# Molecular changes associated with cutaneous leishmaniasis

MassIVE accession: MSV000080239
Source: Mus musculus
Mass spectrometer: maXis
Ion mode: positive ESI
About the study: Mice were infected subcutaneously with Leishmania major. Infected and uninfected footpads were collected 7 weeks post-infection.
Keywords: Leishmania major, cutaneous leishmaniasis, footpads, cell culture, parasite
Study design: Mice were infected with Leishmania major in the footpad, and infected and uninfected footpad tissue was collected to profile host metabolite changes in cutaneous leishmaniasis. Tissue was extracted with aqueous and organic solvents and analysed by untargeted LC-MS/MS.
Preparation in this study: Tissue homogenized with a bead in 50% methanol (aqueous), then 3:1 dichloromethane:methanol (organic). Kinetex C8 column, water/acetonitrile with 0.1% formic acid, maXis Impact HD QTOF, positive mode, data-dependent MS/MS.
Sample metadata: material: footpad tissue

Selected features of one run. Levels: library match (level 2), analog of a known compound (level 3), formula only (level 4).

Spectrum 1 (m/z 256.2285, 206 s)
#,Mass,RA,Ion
1,81.071,100,C6H9+
2,95.086,67,C7H11+
3,79.056,28,
4,109.102,17,C8H13+
5,221.193,16,
6,96.088,14,
7,83.085,9,C6H11+
8,93.069,8,C7H9+
9,121.101,8,C9H13+
10,239.202,7,C15H27O2+ loss of NH3
-> Ion formula C15H30NO2+; adduct and structure open. Confidence 0.97.

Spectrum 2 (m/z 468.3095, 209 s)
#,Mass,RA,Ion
1,184.074,100,C5H15NO4P+
2,125.001,53,C2H6O4P+
3,86.096,43,C5H12N+
4,104.108,35,C5H14NO+
5,376.259,20,C19H39NO4P+ loss of C3H8O3
6,468.309,19,C22H47NO7P+ precursor
7,377.266,9,
8,98.984,7,H4O4P+
9,185.078,6,
10,166.061,4,
-> Fragments are those of a lysophosphatidylcholine. Mass fits LPC 14:0, C22H46NO7P, as [M+H]+. The spectrum gives chain length, not branching or attachment site.

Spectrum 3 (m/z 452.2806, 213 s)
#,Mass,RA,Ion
1,311.260,100,C19H35O3+
2,376.261,25,C19H39NO4P+ loss of C2H4O3
3,390.277,23,C20H41NO4P+ loss of CH2O3
4,184.072,20,C5H15NO4P+
5,98.984,19,H4O4P+
6,452.275,18,C21H43NO7P+ precursor
7,95.085,16,C7H11+
8,93.070,16,C7H9+
9,86.097,16,C5H12N+
10,81.071,14,C6H9+
-> Ion formula C21H43NO7P+; adduct and structure open. Likely class: Glycerophospholipids. Confidence 0.99.

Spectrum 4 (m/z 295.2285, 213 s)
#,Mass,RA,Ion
1,79.054,100,C6H7+
2,91.054,73,C7H7+
3,277.217,63,C18H29O2+ loss of H2O
4,95.085,42,C7H11+
5,234.161,40,
6,136.062,33,
7,181.159,31,C12H21O+
8,133.102,29,C10H13+
9,97.063,27,
10,121.066,26,C8H9O+
-> Ion formula C18H31O3+; adduct and structure open. Confidence 0.98.

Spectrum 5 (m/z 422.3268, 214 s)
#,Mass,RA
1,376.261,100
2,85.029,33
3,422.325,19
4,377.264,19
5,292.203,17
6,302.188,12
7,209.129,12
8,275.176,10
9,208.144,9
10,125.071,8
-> Unassigned.

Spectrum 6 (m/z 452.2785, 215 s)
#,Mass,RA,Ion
1,311.260,100,C19H35O3+
2,452.277,35,C21H43NO7P+ precursor
3,98.986,21,H4O4P+
4,280.263,18,C18H34NO+
5,125.000,17,C2H6O4P+
6,83.087,17,C6H11+
7,376.262,13,C19H39NO4P+ loss of C2H4O3
8,312.260,12,
9,86.099,12,
10,95.086,12,C7H11+
-> Ion formula C21H43NO7P+; adduct and structure open. Likely class: Glycerophospholipids. Confidence 0.99.

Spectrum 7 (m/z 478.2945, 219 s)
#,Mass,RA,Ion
1,184.074,100,C5H15NO4P+
2,86.097,71,C5H12N+
3,337.273,69,C21H37O3+
4,125.001,52,C2H6O4P+
5,81.070,40,C6H9+
6,104.107,28,C5H14NO+
7,95.085,27,C7H11+
8,475.324,23,
9,338.278,23,
10,93.069,19,C7H9+
-> Ion formula C23H45NO7P+; adduct and structure open. Likely class: Glycerophospholipids. Confidence 1.00.

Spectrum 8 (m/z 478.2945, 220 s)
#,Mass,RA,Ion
1,184.074,100,C5H15NO4P+
2,86.096,87,C5H12N+
3,104.108,81,C5H14NO+
4,125.000,59,C2H6O4P+
5,337.273,55,C21H37O3+
6,81.071,45,C6H9+
7,95.085,27,C7H11+
8,119.084,27,
9,107.085,23,C8H11+
10,475.332,15,
-> Ion formula C23H45NO7P+; adduct and structure open. Likely class: Glycerophospholipids. Confidence 1.00.

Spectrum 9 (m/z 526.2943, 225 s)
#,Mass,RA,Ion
1,385.275,100,C25H37O3+
2,79.055,74,C6H7+
3,526.294,72,C27H45NO7P+ precursor
4,91.055,70,C7H7+
5,98.985,61,H4O4P+
6,93.071,48,C7H9+
7,81.070,36,C6H9+
8,105.070,31,C8H9+
9,119.087,31,C9H11+
10,86.096,29,C5H12N+
-> Ion formula C27H45NO7P+; adduct and structure open. Likely class: Glycerophospholipids. Confidence 0.99.

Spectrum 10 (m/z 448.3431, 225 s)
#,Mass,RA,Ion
1,85.029,100,C4H5O2+
2,448.343,57,C27H46NO4+ precursor
3,79.055,20,C6H7+
4,91.055,17,C7H7+
5,81.070,16,C6H9+
6,84.081,10,C5H10N+
7,144.104,9,C7H14NO2+
8,93.069,8,C7H9+
9,95.085,8,C7H11+
10,119.086,6,C9H11+
-> Level 3: C27H45NO4 | [M+H]+ | CAR 20:4 or isomer. Double-bond position and branching are not determined. Class: acylcarnitine.

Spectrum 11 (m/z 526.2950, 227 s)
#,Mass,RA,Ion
1,385.276,100,C25H37O3+
2,526.295,98,C27H45NO7P+ precursor
3,79.055,91,C6H7+
4,91.055,73,C7H7+
5,93.069,55,C7H9+
6,117.070,51,C9H9+
7,86.097,49,C5H12N+
8,104.109,44,C5H14NO+
9,98.984,41,H4O4P+
10,105.071,41,C8H9+
-> Ion formula C27H45NO7P+; adduct and structure open. Likely class: Glycerophospholipids. Confidence 0.99.

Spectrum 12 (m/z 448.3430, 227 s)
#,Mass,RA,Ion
1,85.029,100,C4H5O2+
2,448.346,56,C27H46NO4+ precursor
3,91.055,24,C7H7+
4,93.070,21,C7H9+
5,81.070,18,C6H9+
6,144.102,12,C7H14NO2+
7,311.256,9,C19H35O3+
8,79.055,8,C6H7+
9,184.072,8,
10,95.085,8,C7H11+
-> Ion formula C27H46NO4+; adduct and structure open. Likely class: Fatty Acyls. Confidence 0.99.
